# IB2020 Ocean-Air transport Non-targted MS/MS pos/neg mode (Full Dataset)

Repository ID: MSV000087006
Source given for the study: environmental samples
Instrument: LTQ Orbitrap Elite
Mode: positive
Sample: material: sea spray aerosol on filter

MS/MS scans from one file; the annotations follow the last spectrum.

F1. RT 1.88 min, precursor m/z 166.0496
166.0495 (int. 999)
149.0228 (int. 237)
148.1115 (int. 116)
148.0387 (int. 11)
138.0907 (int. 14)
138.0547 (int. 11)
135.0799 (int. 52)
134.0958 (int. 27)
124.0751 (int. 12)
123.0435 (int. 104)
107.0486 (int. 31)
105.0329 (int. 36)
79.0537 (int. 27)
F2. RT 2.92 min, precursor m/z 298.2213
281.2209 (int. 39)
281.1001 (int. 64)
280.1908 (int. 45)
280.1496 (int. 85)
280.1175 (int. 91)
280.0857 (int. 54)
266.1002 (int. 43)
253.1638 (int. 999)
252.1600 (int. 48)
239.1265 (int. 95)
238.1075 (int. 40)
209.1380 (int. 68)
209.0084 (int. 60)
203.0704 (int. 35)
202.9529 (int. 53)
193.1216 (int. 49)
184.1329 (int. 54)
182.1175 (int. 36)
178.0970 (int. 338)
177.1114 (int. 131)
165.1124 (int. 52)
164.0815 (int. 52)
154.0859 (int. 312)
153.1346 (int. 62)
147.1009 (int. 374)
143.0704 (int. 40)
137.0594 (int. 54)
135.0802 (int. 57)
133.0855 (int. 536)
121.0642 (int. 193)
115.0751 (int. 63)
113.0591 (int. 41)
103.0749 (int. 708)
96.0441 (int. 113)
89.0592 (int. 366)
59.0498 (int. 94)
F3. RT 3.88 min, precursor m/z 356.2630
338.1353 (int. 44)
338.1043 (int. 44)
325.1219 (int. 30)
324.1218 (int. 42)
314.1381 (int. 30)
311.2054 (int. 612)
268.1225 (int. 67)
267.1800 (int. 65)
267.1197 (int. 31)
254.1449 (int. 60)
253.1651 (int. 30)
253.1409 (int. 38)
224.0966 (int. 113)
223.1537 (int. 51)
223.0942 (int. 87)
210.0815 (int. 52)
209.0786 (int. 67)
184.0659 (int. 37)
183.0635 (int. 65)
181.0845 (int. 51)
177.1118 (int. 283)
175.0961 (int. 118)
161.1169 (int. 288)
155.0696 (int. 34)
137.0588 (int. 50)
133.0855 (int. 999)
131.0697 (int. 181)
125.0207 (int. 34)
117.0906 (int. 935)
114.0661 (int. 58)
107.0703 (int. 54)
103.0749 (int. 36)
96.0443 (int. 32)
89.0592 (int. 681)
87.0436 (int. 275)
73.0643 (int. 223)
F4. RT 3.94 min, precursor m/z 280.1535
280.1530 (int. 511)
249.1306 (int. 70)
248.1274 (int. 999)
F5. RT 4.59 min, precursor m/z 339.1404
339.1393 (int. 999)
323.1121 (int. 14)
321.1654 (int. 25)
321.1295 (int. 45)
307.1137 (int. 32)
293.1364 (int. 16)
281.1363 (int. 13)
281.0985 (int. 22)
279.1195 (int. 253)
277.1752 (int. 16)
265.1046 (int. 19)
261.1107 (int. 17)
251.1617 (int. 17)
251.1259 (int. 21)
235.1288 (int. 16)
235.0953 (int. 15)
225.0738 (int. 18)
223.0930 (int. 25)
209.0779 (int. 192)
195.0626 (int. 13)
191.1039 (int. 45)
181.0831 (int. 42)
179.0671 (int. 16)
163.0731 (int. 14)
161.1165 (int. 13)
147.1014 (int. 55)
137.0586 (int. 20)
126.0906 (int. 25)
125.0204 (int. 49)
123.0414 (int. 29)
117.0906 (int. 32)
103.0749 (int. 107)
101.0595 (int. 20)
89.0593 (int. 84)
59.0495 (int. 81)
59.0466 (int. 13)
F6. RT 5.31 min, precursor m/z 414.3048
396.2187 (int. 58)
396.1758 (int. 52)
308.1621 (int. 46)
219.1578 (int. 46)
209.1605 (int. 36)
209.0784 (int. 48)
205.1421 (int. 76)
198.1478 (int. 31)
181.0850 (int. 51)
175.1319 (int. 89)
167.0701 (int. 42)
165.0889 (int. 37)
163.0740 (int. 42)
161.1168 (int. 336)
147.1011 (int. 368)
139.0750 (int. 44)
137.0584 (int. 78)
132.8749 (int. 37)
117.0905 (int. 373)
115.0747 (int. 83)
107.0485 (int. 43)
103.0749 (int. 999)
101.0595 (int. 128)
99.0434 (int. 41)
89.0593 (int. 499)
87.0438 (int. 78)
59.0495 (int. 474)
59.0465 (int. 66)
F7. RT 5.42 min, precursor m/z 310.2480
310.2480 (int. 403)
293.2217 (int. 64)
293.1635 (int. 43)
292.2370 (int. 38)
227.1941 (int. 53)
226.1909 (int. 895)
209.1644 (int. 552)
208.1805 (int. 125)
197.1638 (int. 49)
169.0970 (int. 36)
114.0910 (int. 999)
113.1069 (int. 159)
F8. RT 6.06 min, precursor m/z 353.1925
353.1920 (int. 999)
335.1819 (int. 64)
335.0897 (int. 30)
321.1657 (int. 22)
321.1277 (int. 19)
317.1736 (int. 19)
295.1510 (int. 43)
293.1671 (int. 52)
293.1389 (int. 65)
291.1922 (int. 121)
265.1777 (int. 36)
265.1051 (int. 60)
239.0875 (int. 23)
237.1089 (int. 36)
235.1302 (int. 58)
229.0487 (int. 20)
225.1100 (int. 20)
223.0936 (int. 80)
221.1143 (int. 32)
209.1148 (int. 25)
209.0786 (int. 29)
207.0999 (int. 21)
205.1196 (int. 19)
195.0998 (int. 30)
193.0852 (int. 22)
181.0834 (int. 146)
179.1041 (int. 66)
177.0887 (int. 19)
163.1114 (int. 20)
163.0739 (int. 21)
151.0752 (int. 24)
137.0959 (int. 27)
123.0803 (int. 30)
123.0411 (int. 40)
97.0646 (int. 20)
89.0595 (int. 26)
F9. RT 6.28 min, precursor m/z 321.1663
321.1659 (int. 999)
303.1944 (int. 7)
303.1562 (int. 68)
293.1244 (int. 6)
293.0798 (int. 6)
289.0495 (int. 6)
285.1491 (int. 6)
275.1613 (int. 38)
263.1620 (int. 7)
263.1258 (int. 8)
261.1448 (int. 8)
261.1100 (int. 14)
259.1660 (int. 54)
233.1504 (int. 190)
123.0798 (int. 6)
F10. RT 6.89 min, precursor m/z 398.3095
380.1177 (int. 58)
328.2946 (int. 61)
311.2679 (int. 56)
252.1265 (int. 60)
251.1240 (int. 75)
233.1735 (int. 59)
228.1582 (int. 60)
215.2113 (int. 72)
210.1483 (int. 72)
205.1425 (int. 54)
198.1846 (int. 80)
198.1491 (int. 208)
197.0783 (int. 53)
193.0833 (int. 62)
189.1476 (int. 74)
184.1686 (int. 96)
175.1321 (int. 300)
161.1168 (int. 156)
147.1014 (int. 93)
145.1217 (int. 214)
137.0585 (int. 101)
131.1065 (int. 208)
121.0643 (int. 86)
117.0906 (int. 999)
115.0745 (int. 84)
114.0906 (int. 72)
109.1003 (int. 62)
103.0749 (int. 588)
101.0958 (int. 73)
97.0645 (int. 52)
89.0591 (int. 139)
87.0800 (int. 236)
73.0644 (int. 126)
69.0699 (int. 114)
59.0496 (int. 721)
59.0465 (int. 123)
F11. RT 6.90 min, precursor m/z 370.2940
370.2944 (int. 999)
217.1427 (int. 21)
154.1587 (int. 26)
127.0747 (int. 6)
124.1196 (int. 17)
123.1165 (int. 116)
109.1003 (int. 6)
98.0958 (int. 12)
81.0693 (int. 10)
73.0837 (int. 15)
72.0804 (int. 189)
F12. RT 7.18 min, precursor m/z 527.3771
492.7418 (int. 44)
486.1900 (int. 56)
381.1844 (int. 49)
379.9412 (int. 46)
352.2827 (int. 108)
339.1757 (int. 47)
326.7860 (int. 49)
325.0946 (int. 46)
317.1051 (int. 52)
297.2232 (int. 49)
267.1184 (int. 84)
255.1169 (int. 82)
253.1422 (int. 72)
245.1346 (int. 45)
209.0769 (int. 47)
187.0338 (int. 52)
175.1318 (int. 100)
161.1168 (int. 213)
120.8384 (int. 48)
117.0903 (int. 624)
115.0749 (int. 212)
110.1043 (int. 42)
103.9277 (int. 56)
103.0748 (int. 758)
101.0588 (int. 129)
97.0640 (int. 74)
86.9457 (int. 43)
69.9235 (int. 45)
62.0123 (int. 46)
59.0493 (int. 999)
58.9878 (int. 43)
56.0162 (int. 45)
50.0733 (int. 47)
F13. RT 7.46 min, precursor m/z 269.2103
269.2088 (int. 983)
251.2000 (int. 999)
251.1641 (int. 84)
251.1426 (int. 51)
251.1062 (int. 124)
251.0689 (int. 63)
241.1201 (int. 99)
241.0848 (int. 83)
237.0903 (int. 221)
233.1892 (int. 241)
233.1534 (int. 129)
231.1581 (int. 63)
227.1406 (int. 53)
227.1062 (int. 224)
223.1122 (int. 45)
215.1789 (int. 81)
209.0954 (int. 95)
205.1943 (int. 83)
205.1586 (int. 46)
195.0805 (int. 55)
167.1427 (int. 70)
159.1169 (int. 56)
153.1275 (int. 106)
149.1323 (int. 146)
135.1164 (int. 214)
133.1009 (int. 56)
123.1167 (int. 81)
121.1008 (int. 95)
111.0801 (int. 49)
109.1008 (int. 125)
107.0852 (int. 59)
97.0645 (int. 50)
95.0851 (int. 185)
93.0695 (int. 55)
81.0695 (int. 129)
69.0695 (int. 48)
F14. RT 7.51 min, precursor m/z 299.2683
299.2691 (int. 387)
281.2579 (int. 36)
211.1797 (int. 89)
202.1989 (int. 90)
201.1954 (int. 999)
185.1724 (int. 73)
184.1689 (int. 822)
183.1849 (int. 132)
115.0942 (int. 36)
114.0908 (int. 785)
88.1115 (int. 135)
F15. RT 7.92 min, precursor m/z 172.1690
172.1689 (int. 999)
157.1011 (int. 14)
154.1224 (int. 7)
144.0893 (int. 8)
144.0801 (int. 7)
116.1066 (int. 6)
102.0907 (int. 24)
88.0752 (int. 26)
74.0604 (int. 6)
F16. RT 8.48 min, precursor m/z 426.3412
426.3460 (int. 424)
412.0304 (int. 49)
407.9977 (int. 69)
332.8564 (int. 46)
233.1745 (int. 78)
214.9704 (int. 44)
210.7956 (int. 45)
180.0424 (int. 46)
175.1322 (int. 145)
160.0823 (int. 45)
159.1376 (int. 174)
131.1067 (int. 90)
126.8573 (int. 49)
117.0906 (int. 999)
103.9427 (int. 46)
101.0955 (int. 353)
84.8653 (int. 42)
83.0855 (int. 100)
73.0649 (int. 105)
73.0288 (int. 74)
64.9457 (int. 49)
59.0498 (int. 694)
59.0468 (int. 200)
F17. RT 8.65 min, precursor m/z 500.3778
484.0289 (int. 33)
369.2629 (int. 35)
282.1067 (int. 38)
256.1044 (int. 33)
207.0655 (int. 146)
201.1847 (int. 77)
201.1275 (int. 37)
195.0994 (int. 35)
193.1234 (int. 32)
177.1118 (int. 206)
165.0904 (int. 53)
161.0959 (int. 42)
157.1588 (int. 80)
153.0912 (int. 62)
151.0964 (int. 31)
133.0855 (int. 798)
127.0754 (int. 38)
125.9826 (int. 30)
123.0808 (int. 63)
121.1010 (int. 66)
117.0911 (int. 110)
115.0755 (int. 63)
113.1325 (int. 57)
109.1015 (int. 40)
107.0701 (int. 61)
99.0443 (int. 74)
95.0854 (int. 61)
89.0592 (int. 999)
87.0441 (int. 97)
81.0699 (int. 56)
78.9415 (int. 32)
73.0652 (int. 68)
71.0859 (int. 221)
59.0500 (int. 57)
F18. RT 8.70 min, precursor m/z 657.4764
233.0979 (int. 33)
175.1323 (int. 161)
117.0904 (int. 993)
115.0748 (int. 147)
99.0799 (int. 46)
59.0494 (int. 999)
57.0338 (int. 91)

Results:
F1 (166.0496): The ion is C8H8NO3+.
Assigned peaks: 79.0537 C6H7+ (C2HNO3 lost); 105.0329 C7H5O+ (CH3NO2 lost); 107.0486 C7H7O+ (CHNO2 lost); 123.0435 C7H7O2+ (HNCO lost); 138.0547 C7H8NO2+ (CO lost); 148.0387 C8H6NO2+ (H2O lost); 149.0228 C8H5O3+ (NH3 lost); 166.0495 precursor
F2 (298.2213): The ion is C13H32NO6+. Likely class: Organooxygen compounds.
Assigned peaks: 59.0498 C3H7O+; 89.0592 C4H9O2+; 103.0749 C5H11O2+ (C8H21NO4 lost); 113.0591 C6H9O2+ (C7H23NO4 lost); 115.0751 C6H11O2+ (C7H21NO4 lost); 121.0642 C8H9O+ (C5H23NO5 lost); 133.0855 C6H13O3+ (C7H19NO3 lost); 135.0802 C9H11O+ (C4H21NO5 lost); 137.0594 C8H9O2+ (C5H23NO4 lost); 143.0704 C7H11O3+ (C6H21NO3 lost); 147.1009 C7H15O3+ (C6H17NO3 lost); 154.0859 C8H12NO2+ (C5H20O4 lost); 165.1124 C7H17O4+ (C6H15NO2 lost); 184.1329 C10H18NO2+ (C3H14O4 lost); 209.1380 C9H21O5+ (C4H11NO lost); 253.1638 C11H25O6+ (C2H7N lost)
F3 (356.2630): C16H38NO7+; most likely C16H34O7 as [M+NH4]+. No structure assigned. Likely class: Organooxygen compounds.
Assigned peaks: 73.0643 C4H9O+; 87.0436 C4H7O2+; 89.0592 C4H9O2+; 107.0703 C4H11O3+; 117.0906 C6H13O2+; 131.0697 C6H11O3+; 133.0855 C6H13O3+; 137.0588 C8H9O2+; 161.1169 C8H17O3+ (C8H21NO4 lost); 175.0961 C8H15O4+ (C8H23NO3 lost); 177.1118 C8H17O4+ (C8H21NO3 lost); 181.0845 C10H13O3+ (C6H25NO4 lost); 223.1537 C10H23O5+ (C6H15NO2 lost); 267.1800 C12H27O6+ (C4H11NO lost); 311.2054 C14H31O7+ (C2H7N lost)
F4 (280.1535): The ion is C15H22NO4+.
Assigned peaks: 248.1274 C14H18NO3+ (CH4O lost); 280.1530 precursor
F5 (339.1404): C15H24NaO7+; most likely C15H24O7 as [M+Na]+. No structure assigned.
Assigned peaks: 59.0495 C3H7O+; 89.0593 C4H9O2+; 101.0595 C5H9O2+; 103.0749 C5H11O2+; 117.0906 C6H13O2+; 123.0414 C5H8NaO2+; 125.0204 C4H6NaO3+; 137.0586 C8H9O2+; 147.1014 C7H15O3+ (C8H9NaO4 lost); 161.1165 C8H17O3+ (C7H7NaO4 lost); 163.0731 C8H12NaO2+ (C7H12O5 lost); 179.0671 C8H12NaO3+ (C7H12O4 lost); 181.0831 C8H14NaO3+ (C7H10O4 lost); 191.1039 C10H16NaO2+ (C5H8O5 lost); 195.0626 C8H12NaO4+ (C7H12O3 lost); 209.0779 C9H14NaO4+ (C6H10O3 lost); 223.0930 C10H16NaO4+ (C5H8O3 lost); 235.0953 C13H15O4+ (C2H9NaO3 lost); 235.1288 C12H20NaO3+ (C3H4O4 lost); 251.1259 C14H19O4+ (CH5NaO3 lost); 251.1617 C13H24NaO3+ (C2O4 lost); 261.1107 C15H17O4+ (H7NaO3 lost); 279.1195 C13H20NaO5+ (C2H4O2 lost); 281.0985 C12H18NaO6+ (C3H6O lost); 281.1363 C15H21O5+ (H3NaO2 lost); 307.1137 C14H20NaO6+ (CH4O lost); 321.1295 C15H22NaO6+ (H2O lost); 339.1393 precursor
F6 (414.3048): C19H44NO8+; most likely C19H40O8 as [M+NH4]+. No structure assigned. Likely class: Organooxygen compounds.
Assigned peaks: 59.0495 C3H7O+; 87.0438 C4H7O2+; 89.0593 C4H9O2+; 99.0434 C5H7O2+; 101.0595 C5H9O2+; 103.0749 C5H11O2+; 107.0485 C7H7O+; 115.0747 C6H11O2+; 117.0905 C6H13O2+; 137.0584 C8H9O2+; 139.0750 C8H11O2+; 147.1011 C7H15O3+; 161.1168 C8H17O3+; 163.0740 C10H11O2+; 167.0701 C9H11O3+; 175.1319 C9H19O3+; 181.0850 C10H13O3+; 205.1421 C10H21O4+; 219.1578 C11H23O4+ (C8H21NO4 lost)
F7 (310.2480): C17H32N3O2+; most likely C17H31N3O2 as [M+H]+. No structure assigned.
Assigned peaks: 113.1069 C6H13N2+ (C11H19NO2 lost); 114.0910 C6H12NO+ (C11H20N2O lost); 197.1638 C11H21N2O+ (C6H11NO lost); 208.1805 C12H22N3+ (C5H10O2 lost); 209.1644 C12H21N2O+ (C5H11NO lost); 226.1909 C12H24N3O+ (C5H8O lost); 293.2217 C17H29N2O2+ (NH3 lost); 310.2480 precursor
F8 (353.1925): C17H30NaO6+; most likely C17H30O6 as [M+Na]+. No structure assigned.
Assigned peaks: 89.0595 C4H9O2+; 97.0646 C6H9O+; 123.0411 C5H8NaO2+; 123.0803 C8H11O+; 137.0959 C9H13O+; 151.0752 C9H11O2+; 163.0739 C10H11O2+ (C7H19NaO4 lost); 163.1114 C11H15O+ (C6H15NaO5 lost); 177.0887 C9H14NaO2+ (C8H16O4 lost); 179.1041 C9H16NaO2+ (C8H14O4 lost); 181.0834 C8H14NaO3+ (C9H16O3 lost); 193.0852 C11H13O3+ (C6H17NaO3 lost); 205.1196 C11H18NaO2+ (C6H12O4 lost); 209.1148 C10H18NaO3+ (C7H12O3 lost); 221.1143 C11H18NaO3+ (C6H12O3 lost); 223.0936 C10H16NaO4+ (C7H14O2 lost); 235.1302 C12H20NaO3+ (C5H10O3 lost); 237.1089 C11H18NaO4+ (C6H12O2 lost); 239.0875 C10H16NaO5+ (C7H14O lost); 291.1922 C16H28NaO3+ (CH2O3 lost); 295.1510 C14H24NaO5+ (C3H6O lost); 321.1657 C16H26NaO5+ (CH4O lost); 335.1819 C17H28NaO5+ (H2O lost); 353.1920 precursor
F9 (321.1663): C16H26NaO5+; most likely C16H26O5 as [M+Na]+. No structure assigned.
Assigned peaks: 233.1504 C13H22NaO2+ (C3H4O3 lost); 259.1660 C15H24NaO2+ (CH2O3 lost); 261.1448 C14H22NaO3+ (C2H4O2 lost); 275.1613 C15H24NaO3+ (CH2O2 lost); 303.1562 C16H24NaO4+ (H2O lost); 321.1659 precursor
Candidates for C16H26O5 [M+Na]+, with the chance of each: CC1CCC2(C)C(C)C(O)OC3OC4(C)CCC1C32OO4, p=0.20; CC1CCC2C(C)C(O)OC3OC4(C)CCC1C32COO4, p=0.05; CC1CCC2C(C)C(O)OC3OC4(C)CCCC1C32OO4, p=0.05; none of these, p=0.70
F10 (398.3095): C19H44NO7+; most likely C19H40O7 as [M+NH4]+. No structure assigned. Likely class: Organooxygen compounds.
Assigned peaks: 59.0496 C3H7O+; 69.0699 C5H9+; 73.0644 C4H9O+; 87.0800 C5H11O+; 89.0591 C4H9O2+; 97.0645 C6H9O+; 101.0958 C6H13O+; 103.0749 C5H11O2+; 109.1003 C8H13+; 115.0745 C6H11O2+; 117.0906 C6H13O2+; 121.0643 C8H9O+; 131.1065 C7H15O2+; 137.0585 C8H9O2+; 145.1217 C8H17O2+; 147.1014 C7H15O3+; 161.1168 C8H17O3+; 175.1321 C9H19O3+; 184.1686 C11H22NO+; 189.1476 C10H21O3+; 198.1846 C12H24NO+; 205.1425 C10H21O4+ (C9H23NO3 lost); 210.1483 C12H20NO2+ (C7H24O5 lost)
F11 (370.2940): The ion is C21H40NO4+. Likely class: Fatty Acyls.
Assigned peaks: 72.0804 C4H10N+; 81.0693 C6H9+; 98.0958 C6H12N+; 123.1165 C9H15+; 154.1587 C10H20N+; 217.1427 C11H21O4+ (C10H19N lost); 370.2944 precursor
F12 (527.3771): C26H55O10+; most likely C26H54O10 as [M+H]+. No structure assigned. Likely class: Organooxygen compounds.
Assigned peaks: 59.0493 C3H7O+; 97.0640 C6H9O+; 101.0588 C5H9O2+; 103.0748 C5H11O2+; 115.0749 C6H11O2+; 117.0903 C6H13O2+; 161.1168 C8H17O3+; 175.1318 C9H19O3+; 253.1422 C14H21O4+
F13 (269.2103): The ion is C16H29O3+.
Assigned peaks: 69.0695 C5H9+; 81.0695 C6H9+ (C10H20O3 lost); 93.0695 C7H9+ (C9H20O3 lost); 95.0851 C7H11+ (C9H18O3 lost); 97.0645 C6H9O+ (C10H20O2 lost); 107.0852 C8H11+ (C8H18O3 lost); 109.1008 C8H13+ (C8H16O3 lost); 111.0801 C7H11O+ (C9H18O2 lost); 121.1008 C9H13+ (C7H16O3 lost); 123.1167 C9H15+ (C7H14O3 lost); 133.1009 C10H13+ (C6H16O3 lost); 135.1164 C10H15+ (C6H14O3 lost); 149.1323 C11H17+ (C5H12O3 lost); 153.1275 C10H17O+ (C6H12O2 lost); 167.1427 C11H19O+ (C5H10O2 lost); 205.1586 C14H21O+ (C2H8O2 lost); 205.1943 C15H25+ (CH2O2 + H2O lost); 215.1789 C16H23+ (3 H2O lost); 233.1892 C16H25O+ (2 H2O lost); 251.2000 C16H27O2+ (H2O lost); 269.2088 precursor
F14 (299.2683): C17H35N2O2+; most likely C17H34N2O2 as [M+H]+. No structure assigned. Likely class: Fatty Acyls.
Assigned peaks: 88.1115 C5H14N+; 114.0908 C6H12NO+ (C11H23NO lost); 183.1849 C11H23N2+ (C6H12O2 lost); 184.1689 C11H22NO+ (C6H13NO lost); 201.1954 C11H25N2O+ (C6H10O lost); 211.1797 C12H23N2O+ (C5H12O lost); 299.2691 precursor
F15 (172.1690): C10H22NO+; most likely C10H21NO as [M+H]+. No structure assigned.
Assigned peaks: 74.0604 C3H8NO+ (C7H14 lost); 88.0752 C4H10NO+ (C6H12 lost); 102.0907 C5H12NO+ (C5H10 lost); 116.1066 C6H14NO+ (C4H8 lost); 172.1689 precursor
Candidates for C10H21NO [M+H]+, with the chance of each: Decanamide, CCCCCCCCCC(N)=O, p=0.13; none of these, p=0.87
F16 (426.3412): C21H48NO7+; most likely C21H44O7 as [M+NH4]+. No structure assigned.
Assigned peaks: 59.0498 C3H7O+; 73.0288 C3H5O2+; 73.0649 C4H9O+; 83.0855 C6H11+; 101.0955 C6H13O+; 117.0906 C6H13O2+; 131.1067 C7H15O2+; 159.1376 C9H19O2+; 175.1322 C9H19O3+; 233.1745 C12H25O4+ (C9H23NO3 lost); 426.3460 precursor
Candidates for C21H44O7 [M+NH4]+, with the chance of each: CC(O)COC(C)COC(C)COC(C)COC(C)COC(C)COC(C)C (in silico), p=0.12; CC(C)OC(C)COC(C)COC(C)COC(C)COC(C)COC(C)CO, p=0.09; none of these, p=0.79
F17 (500.3778): C24H54NO9+; most likely C24H50O9 as [M+NH4]+. No structure assigned. Likely class: Organooxygen compounds.
Assigned peaks: 71.0859 C5H11+; 73.0652 C4H9O+; 81.0699 C6H9+; 87.0441 C4H7O2+; 89.0592 C4H9O2+; 95.0854 C7H11+; 99.0443 C5H7O2+; 107.0701 C4H11O3+; 109.1015 C8H13+; 113.1325 C8H17+; 115.0755 C6H11O2+; 117.0911 C6H13O2+; 121.1010 C9H13+; 123.0808 C8H11O+; 133.0855 C6H13O3+; 153.0912 C9H13O2+; 157.1588 C10H21O+; 161.0959 C11H13O+; 165.0904 C10H13O2+; 177.1118 C8H17O4+; 201.1847 C12H25O2+
Candidates for C24H50O9 [M+NH4]+, with the chance of each: CCCCCCCCOCCOCCOCCOCCOCCOCCOCCOCCO, p=0.30; CCCCC(CC)COCCOCCOCCOCCOCCOCCOCCOCCO, p=0.03; none of these, p=0.67
F18 (657.4764): PPG (11), CC(O)COC(C)COC(C)COC(C)COC(C)COC(C)COC(C)COC(C)COC(C)COC(C)COC(C)CO; C33H68O12, [M+H]+. No standard was run.
Assigned peaks: 57.0338 C3H5O+; 59.0494 C3H7O+; 99.0799 C6H11O+; 115.0748 C6H11O2+; 117.0904 C6H13O2+; 175.1323 C9H19O3+
Candidates for C33H68O12 [M+H]+, with the chance of each: PPG (11), CC(O)COC(C)COC(C)COC(C)COC(C)COC(C)COC(C)COC(C)COC(C)COC(C)COC(C)CO, p=0.91; none of these, p=0.09
